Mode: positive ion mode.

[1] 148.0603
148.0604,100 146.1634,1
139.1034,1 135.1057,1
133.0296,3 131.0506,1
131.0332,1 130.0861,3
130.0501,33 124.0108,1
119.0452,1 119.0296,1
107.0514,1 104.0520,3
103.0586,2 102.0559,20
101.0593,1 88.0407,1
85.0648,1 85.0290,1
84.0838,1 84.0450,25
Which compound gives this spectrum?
C5H9NO4, seen as [M+H]+. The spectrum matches glutamic acid, NC(CCC(=O)O)C(=O)O (MSI level 2). Compound class: Organic acids and derivatives / Carboxylic acids and derivatives. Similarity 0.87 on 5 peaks. Retention 0.4 min.
Peak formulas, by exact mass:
84.0450 C4H6NO+ (CH2O2 + H2O lost)
85.0290 C4H5O2+ (CH5NO2 lost)
102.0559 C4H8NO2+ (CH2O2 lost)
130.0501 C5H8NO3+ (H2O lost)
131.0332 C5H7O4+ (NH3 lost)
148.0604 C5H10NO4+ precursor

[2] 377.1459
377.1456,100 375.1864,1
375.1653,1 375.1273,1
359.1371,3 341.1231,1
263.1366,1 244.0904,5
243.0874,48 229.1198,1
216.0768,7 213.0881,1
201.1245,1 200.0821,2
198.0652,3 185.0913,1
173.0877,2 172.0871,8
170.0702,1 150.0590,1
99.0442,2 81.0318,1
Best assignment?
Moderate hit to Riboflavin, Cc1cc2nc3c(O)nc(=O)nc-3n(CC(O)C(O)C(O)CO)c2cc1C; C17H20N4O6 as [M+H]+. The formula is firmer than the structure. Class: Pteridines and derivatives. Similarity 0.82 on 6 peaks. Retention 2.1 min.
Peak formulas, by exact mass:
99.0442 C5H7O2+
172.0871 C10H10N3+
198.0652 C11H8N3O+
200.0821 C11H10N3O+
341.1231 C17H17N4O4+ (2 H2O lost)
359.1371 C17H19N4O5+ (H2O lost)
377.1456 C17H21N4O6+ precursor

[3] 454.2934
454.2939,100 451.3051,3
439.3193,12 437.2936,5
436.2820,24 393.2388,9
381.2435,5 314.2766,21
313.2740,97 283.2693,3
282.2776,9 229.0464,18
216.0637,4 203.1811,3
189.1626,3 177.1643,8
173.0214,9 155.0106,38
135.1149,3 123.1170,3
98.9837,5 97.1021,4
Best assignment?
lysophosphatidylethanolamine; LPE 16:0; C21H44NO7P; [M+H]+. Retention 7.2 min.
Peak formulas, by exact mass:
98.9837 H4O4P+
155.0106 C3H8O5P+
173.0214 C3H10O6P+
177.1643 C13H21+
229.0464 C6H14O7P+
282.2776 C18H36NO+
313.2740 C19H37O3+
393.2388 C19H38O6P+ (C2H7NO lost)
436.2820 C21H43NO6P+ (H2O lost)
454.2939 C21H45NO7P+ precursor

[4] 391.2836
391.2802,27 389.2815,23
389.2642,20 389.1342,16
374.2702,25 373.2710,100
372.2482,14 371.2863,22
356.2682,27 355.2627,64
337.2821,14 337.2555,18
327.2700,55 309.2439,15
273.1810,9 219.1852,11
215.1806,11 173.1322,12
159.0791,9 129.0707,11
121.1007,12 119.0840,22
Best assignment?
Ion formula C24H39O4+; adduct and structure open. Estimated probability 1.00. Retention 5.6 min.
Peak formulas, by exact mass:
121.1007 C9H13+
129.0707 C10H9+
173.1322 C13H17+
215.1806 C16H23+
309.2439 C19H33O3+ (C5H6O lost)
327.2700 C23H35O+ (CH2O2 + H2O lost)
355.2627 C24H35O2+ (2 H2O lost)
373.2710 C24H37O3+ (H2O lost)
391.2802 C24H39O4+ precursor

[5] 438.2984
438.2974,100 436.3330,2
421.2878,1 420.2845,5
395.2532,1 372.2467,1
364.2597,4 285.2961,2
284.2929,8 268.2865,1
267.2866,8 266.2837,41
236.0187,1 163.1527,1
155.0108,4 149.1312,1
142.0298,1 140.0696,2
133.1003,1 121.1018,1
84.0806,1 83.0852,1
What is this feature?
[M+H]+ of C21H44NO6P. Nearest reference: LPE O-16:1; the fit is partial. (ether lysophosphatidylethanolamine). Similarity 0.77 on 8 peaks. Retention 7.5 min.
Peak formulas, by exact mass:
83.0852 C6H11+
84.0806 C5H10N+
155.0108 C3H8O5P+
266.2837 C18H36N+
284.2929 C18H38NO+
364.2597 C18H39NO4P+ (C3H6O2 lost)
420.2845 C21H43NO5P+ (H2O lost)
438.2974 C21H45NO6P+ precursor

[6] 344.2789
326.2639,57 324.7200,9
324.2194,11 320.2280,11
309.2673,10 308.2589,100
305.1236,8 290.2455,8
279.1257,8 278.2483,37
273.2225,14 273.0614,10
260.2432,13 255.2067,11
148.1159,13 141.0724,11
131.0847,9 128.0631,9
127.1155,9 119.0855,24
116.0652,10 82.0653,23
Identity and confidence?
Ion formula C19H38NO4+; adduct and structure open. Estimated probability 0.98. Retention 3.8 min.
Peak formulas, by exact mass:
82.0653 C5H8N+
119.0855 C9H11+
131.0847 C10H11+
273.2225 C19H29O+ (H9NO3 lost)
278.2483 C18H32NO+ (CH6O3 lost)
308.2589 C19H34NO2+ (2 H2O lost)

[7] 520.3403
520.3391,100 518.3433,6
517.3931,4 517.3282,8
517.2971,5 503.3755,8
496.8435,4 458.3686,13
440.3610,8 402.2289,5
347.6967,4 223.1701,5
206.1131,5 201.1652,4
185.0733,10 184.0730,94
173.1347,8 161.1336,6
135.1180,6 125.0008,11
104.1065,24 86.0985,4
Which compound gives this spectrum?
Fragments are those of a lysophosphatidylcholine. Mass fits LPC 18:2, C26H50NO7P, as [M+H]+. Retention 7.0 min.
Peak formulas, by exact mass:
104.1065 C5H14NO+
125.0008 C2H6O4P+
135.1180 C10H15+
161.1336 C12H17+
184.0730 C5H15NO4P+
201.1652 C15H21+
223.1701 C14H23O2+
520.3391 C26H51NO7P+ precursor

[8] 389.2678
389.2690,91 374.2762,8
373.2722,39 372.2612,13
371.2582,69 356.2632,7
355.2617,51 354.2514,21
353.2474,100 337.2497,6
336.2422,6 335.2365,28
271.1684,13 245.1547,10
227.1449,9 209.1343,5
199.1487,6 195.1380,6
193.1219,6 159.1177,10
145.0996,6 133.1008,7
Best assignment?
Ion formula C24H37O4+; adduct and structure open. Class: Steroids and steroid derivatives. Estimated probability 1.00. Retention 4.8 min.
Peak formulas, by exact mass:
133.1008 C10H13+
159.1177 C12H15+
193.1219 C12H17O2+
195.1380 C12H19O2+
199.1487 C15H19+
227.1449 C16H19O+
245.1547 C16H21O2+
271.1684 C18H23O2+
335.2365 C24H31O+ (3 H2O lost)
353.2474 C24H33O2+ (2 H2O lost)
371.2582 C24H35O3+ (H2O lost)
389.2690 C24H37O4+ precursor

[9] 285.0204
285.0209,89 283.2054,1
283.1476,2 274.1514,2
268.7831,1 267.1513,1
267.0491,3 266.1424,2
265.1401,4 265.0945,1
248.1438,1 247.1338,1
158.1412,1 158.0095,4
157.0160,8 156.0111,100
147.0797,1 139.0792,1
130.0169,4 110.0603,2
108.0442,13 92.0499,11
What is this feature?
Sulfachloropyridazine, C10H9ClN4O2S, [M+H]+, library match (level 2). SMILES Nc1ccc(S(=O)(=O)Nc2ccc(Cl)nn2)cc1 The isomer Sulfaclozine (Nc1ccc(S(=O)(=O)Nc2cncc(Cl)n2)cc1) fits about as well. (Benzene and substituted derivatives). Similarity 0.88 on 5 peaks. Retention 2.5 min.
Peak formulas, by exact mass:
92.0499 C6H6N+
108.0442 C6H6NO+
110.0603 C6H8NO+
130.0169 C4H5ClN3+
156.0111 C6H6NO2S+
285.0209 C10H10ClN4O2S+ precursor

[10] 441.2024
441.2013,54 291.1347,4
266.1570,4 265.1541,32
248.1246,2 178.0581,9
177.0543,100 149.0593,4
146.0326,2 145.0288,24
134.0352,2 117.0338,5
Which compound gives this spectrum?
Putatively Diferuloyl putrescine (C24H28N2O6, [M+H]+): COc1cc(C=CC(=O)NCCCCNC(=O)C=Cc2ccc(O)c(OC)c2)ccc1O. (Benzenoids / Phenols). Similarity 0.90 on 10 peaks. Retention 3.6 min.
Peak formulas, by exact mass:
117.0338 C8H5O+
145.0288 C9H5O2+
149.0593 C9H9O2+ from *C=Cc1ccc(O)c(OC)c1
177.0543 C10H9O3+ feruloyl acylium
265.1541 C14H21N2O3+ from *NCCCCNC(=O)C=Cc1ccc(O)c(OC)c1
291.1347 C15H19N2O4+ from *C(=O)NCCCCNC(=O)C=Cc1ccc(O)c(OC)c1
441.2013 C24H29N2O6+ precursor

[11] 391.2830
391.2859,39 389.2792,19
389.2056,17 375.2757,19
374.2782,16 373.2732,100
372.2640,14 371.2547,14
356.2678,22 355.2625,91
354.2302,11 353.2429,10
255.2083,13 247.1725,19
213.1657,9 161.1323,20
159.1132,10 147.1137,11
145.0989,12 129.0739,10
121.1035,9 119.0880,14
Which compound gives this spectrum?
Ion formula C24H39O4+; adduct and structure open. Estimated probability 0.99. Retention 4.5 min.
Peak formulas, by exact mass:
161.1323 C12H17+
355.2625 C24H35O2+ (2 H2O lost)
373.2732 C24H37O3+ (H2O lost)
391.2859 C24H39O4+ precursor

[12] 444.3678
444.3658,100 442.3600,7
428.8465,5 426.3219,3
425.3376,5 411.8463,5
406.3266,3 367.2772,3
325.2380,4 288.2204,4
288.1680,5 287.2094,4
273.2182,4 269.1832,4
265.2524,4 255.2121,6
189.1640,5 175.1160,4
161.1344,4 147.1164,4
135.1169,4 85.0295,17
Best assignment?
[M+H]+ of CAR 18:0;O, C25H49NO5 (rule-based lipid annotation). Retention 6.3 min.
Peak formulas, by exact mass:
85.0295 C4H5O2+
135.1169 C10H15+
147.1164 C11H15+
189.1640 C14H21+
265.2524 C18H33O+
444.3658 C25H50NO5+ precursor

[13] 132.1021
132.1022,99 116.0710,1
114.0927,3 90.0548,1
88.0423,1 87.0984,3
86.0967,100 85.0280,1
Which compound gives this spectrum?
Likely formula C6H13NO2 ([M+H]+, ion C6H14NO2+). Class: Carboxylic acids and derivatives. Estimated probability 0.99. Retention 0.4 min.
Ranked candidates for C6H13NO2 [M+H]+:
2-(propylamino)propanoic acid, CCCNC(C)C(=O)O (0.08)
Leucine, CC(C)CC(N)C(=O)O (0.08)
something else (0.84)
Peak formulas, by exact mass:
86.0967 C5H12N+ (CH2O2 lost)
132.1022 C6H14NO2+ precursor

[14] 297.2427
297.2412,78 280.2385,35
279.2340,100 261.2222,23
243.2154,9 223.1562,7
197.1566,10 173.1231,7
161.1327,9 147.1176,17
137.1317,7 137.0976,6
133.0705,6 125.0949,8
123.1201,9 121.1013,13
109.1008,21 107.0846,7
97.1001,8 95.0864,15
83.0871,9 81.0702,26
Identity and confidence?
Ion formula C18H33O3+; adduct and structure open. Estimated probability 1.00. Retention 5.8 min.
Peak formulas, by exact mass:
81.0702 C6H9+
95.0864 C7H11+
97.1001 C7H13+
107.0846 C8H11+
109.1008 C8H13+
121.1013 C9H13+
125.0949 C8H13O+
137.1317 C10H17+
147.1176 C11H15+
161.1327 C12H17+
261.2222 C18H29O+ (2 H2O lost)
279.2340 C18H31O2+ (H2O lost)
297.2412 C18H33O3+ precursor

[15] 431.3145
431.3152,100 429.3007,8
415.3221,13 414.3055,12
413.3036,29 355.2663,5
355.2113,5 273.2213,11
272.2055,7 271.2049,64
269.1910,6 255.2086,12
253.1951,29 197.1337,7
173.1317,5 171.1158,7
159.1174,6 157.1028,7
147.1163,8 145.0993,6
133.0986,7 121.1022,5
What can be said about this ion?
Likely formula C27H42O4 ([M+H]+, ion C27H43O4+). Class: Steroids and steroid derivatives. Estimated probability 0.94. Retention 7.4 min.
Peak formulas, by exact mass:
121.1022 C9H13+
147.1163 C11H15+
159.1174 C12H15+
171.1158 C13H15+
173.1317 C13H17+
197.1337 C15H17+
253.1951 C19H25+
269.1910 C19H25O+
271.2049 C19H27O+
273.2213 C19H29O+
413.3036 C27H41O3+ (H2O lost)
431.3152 C27H43O4+ precursor

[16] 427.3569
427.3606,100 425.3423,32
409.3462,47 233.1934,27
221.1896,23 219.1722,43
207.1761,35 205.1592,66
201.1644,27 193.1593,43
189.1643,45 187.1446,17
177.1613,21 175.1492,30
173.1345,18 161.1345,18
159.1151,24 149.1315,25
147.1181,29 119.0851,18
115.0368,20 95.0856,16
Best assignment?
Ion formula C29H47O2+; adduct and structure open. Class: Prenol lipids. Estimated probability 1.00. Retention 7.3 min.
Peak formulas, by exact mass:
95.0856 C7H11+
119.0851 C9H11+
147.1181 C11H15+
149.1315 C11H17+
175.1492 C13H19+
189.1643 C14H21+
193.1593 C13H21O+
201.1644 C15H21+
205.1592 C14H21O+
207.1761 C14H23O+
221.1896 C15H25O+
409.3462 C29H45O+ (H2O lost)
427.3606 C29H47O2+ precursor

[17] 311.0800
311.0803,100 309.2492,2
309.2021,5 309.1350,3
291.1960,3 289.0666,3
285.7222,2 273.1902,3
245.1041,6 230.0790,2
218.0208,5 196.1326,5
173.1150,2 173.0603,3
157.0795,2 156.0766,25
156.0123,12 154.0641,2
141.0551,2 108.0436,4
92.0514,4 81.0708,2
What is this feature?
Formula C12H14N4O4S, ion [M+H]+. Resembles Sulfadimethoxine (COc1cc(NS(=O)(=O)c2ccc(N)cc2)nc(OC)n1) but not peak for peak; possibly an isomer. Could also be Sulfadoxine (COc1ncnc(NS(=O)(=O)c2ccc(N)cc2)c1OC). (Benzenoids > Benzene and substituted derivatives). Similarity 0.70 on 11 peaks. Retention 3.3 min.
Peak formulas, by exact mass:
108.0436 C6H6NO+
156.0123 C6H6NO2S+
156.0766 C6H10N3O2+
245.1041 C12H13N4O2+ (H2O2S lost)
311.0803 C12H15N4O4S+ precursor

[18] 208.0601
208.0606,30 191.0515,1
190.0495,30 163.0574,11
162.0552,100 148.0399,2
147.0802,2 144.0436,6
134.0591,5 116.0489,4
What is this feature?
Likely formula C10H9NO4 ([M+H]+, ion C10H10NO4+). Estimated probability 0.98. Retention 1.7 min.
Ranked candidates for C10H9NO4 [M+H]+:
2-(6-hydroxy-2-oxo-1,3-dihydroindol-3-yl)acetic acid, O=C(O)CC1C(=O)Nc2cc(O)ccc21 (0.08)
2-(7-hydroxy-2-oxo-1,3-dihydroindol-3-yl)acetic acid, O=C(O)CC1C(=O)Nc2c(O)cccc21 (0.07)
2-(5-hydroxy-2-oxo-1,3-dihydroindol-3-yl)acetic acid, O=C(O)CC1C(=O)Nc2ccc(O)cc21 (in silico) (0.05)
something else (0.80)
Peak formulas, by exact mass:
134.0591 C8H8NO+ (C2H2O3 lost)
144.0436 C9H6NO+ (CH2O2 + H2O lost)
162.0552 C9H8NO2+ (CH2O2 lost)
190.0495 C10H8NO3+ (H2O lost)
208.0606 C10H10NO4+ precursor

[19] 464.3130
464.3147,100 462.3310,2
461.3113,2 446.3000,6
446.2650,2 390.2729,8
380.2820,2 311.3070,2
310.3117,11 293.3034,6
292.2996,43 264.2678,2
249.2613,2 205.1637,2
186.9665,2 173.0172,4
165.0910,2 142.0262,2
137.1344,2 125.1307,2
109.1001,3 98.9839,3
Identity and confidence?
Likely formula C23H46NO6P ([M+H]+, ion C23H47NO6P+). Class: Glycerophospholipids. Estimated probability 0.93. Retention 7.7 min.
Ranked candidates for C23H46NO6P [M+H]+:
CCCCCC=CCC=CCCCCCCCCNCCOP(=O)(O)OCC(O)CO (in silico) (0.14)
something else (0.86)
Peak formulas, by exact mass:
98.9839 H4O4P+
109.1001 C8H13+
165.0910 C10H13O2+
292.2996 C20H38N+
310.3117 C20H40NO+
446.3000 C23H45NO5P+ (H2O lost)
464.3147 C23H47NO6P+ precursor

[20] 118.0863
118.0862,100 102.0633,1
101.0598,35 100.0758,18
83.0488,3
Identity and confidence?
Ion formula C5H12NO2+; adduct and structure open. Estimated probability 1.00. Retention 0.3 min.
Peak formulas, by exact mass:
83.0488 C5H7O+ (H2O + NH3 lost)
100.0758 C5H10NO+ (H2O lost)
101.0598 C5H9O2+ (NH3 lost)
118.0862 C5H12NO2+ precursor

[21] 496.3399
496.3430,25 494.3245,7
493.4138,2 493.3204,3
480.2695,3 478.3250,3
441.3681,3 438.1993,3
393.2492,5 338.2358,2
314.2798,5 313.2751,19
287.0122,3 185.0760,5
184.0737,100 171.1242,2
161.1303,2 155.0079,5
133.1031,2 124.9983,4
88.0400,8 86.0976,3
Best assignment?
Ion formula C24H51NO7P+; adduct and structure open. Class: Glycerophospholipids. Estimated probability 0.99. Retention 7.2 min.
Peak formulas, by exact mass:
88.0400 C3H6NO2+
184.0737 C5H15NO4P+
313.2751 C19H37O3+
496.3430 C24H51NO7P+ precursor

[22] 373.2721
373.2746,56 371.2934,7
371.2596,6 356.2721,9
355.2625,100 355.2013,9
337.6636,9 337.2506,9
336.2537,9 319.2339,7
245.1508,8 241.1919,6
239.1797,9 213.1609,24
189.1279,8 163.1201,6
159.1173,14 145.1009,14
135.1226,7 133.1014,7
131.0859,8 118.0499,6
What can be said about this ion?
Ion formula C24H37O3+; adduct and structure open. Class: Steroids and steroid derivatives. Estimated probability 0.97. Retention 6.2 min.
Peak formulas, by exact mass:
131.0859 C10H11+
133.1014 C10H13+
145.1009 C11H13+
159.1173 C12H15+
189.1279 C13H17O+
239.1797 C18H23+
337.2506 C24H33O+ (2 H2O lost)
355.2625 C24H35O2+ (H2O lost)
373.2746 C24H37O3+ precursor

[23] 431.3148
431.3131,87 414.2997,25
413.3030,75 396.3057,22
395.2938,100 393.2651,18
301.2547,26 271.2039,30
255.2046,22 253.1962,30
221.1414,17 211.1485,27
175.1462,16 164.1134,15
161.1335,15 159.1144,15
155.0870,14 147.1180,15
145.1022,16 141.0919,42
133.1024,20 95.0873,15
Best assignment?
Ion formula C27H43O4+; adduct and structure open. Estimated probability 0.99. Retention 4.2 min.
Peak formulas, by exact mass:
133.1024 C10H13+
141.0919 C8H13O2+
145.1022 C11H13+
147.1180 C11H15+
161.1335 C12H17+
211.1485 C16H19+
253.1962 C19H25+
271.2039 C19H27O+
301.2547 C21H33O+
395.2938 C27H39O2+ (2 H2O lost)
413.3030 C27H41O3+ (H2O lost)
431.3131 C27H43O4+ precursor

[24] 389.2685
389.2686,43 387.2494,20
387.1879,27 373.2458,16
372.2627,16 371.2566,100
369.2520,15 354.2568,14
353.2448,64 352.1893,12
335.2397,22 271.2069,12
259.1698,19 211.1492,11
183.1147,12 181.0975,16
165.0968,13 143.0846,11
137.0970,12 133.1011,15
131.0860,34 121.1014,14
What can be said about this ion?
Ion formula C24H37O4+; adduct and structure open. Class: Steroids and steroid derivatives. Estimated probability 0.99. Retention 3.9 min.
Peak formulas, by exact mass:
121.1014 C9H13+
131.0860 C10H11+
133.1011 C10H13+
137.0970 C9H13O+
143.0846 C11H11+
211.1492 C16H19+
259.1698 C17H23O2+
271.2069 C19H27O+
335.2397 C24H31O+ (3 H2O lost)
353.2448 C24H33O2+ (2 H2O lost)
371.2566 C24H35O3+ (H2O lost)
389.2686 C24H37O4+ precursor

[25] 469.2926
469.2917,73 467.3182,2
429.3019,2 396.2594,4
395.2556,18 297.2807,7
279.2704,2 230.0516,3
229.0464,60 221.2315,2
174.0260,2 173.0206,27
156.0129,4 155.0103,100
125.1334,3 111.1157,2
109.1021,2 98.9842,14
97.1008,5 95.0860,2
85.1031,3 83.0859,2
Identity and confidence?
[M+H]+ of LPG O-16:1, C22H45O8P. Estimated probability 0.93. Retention 7.9 min.
Peak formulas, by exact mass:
97.1008 C7H13+
98.9842 H4O4P+
155.0103 C3H8O5P+
173.0206 C3H10O6P+
229.0464 C6H14O7P+
297.2807 C19H37O2+
395.2556 C19H40O6P+ (C3H6O2 lost)
469.2917 C22H46O8P+ precursor

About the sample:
Organism or sample type: Mus musculus
Mass spectrometer: maXis
Sample metadata: material: cecum; treatment: Streptococcus with PIC
Title: CalTech murine model autism study
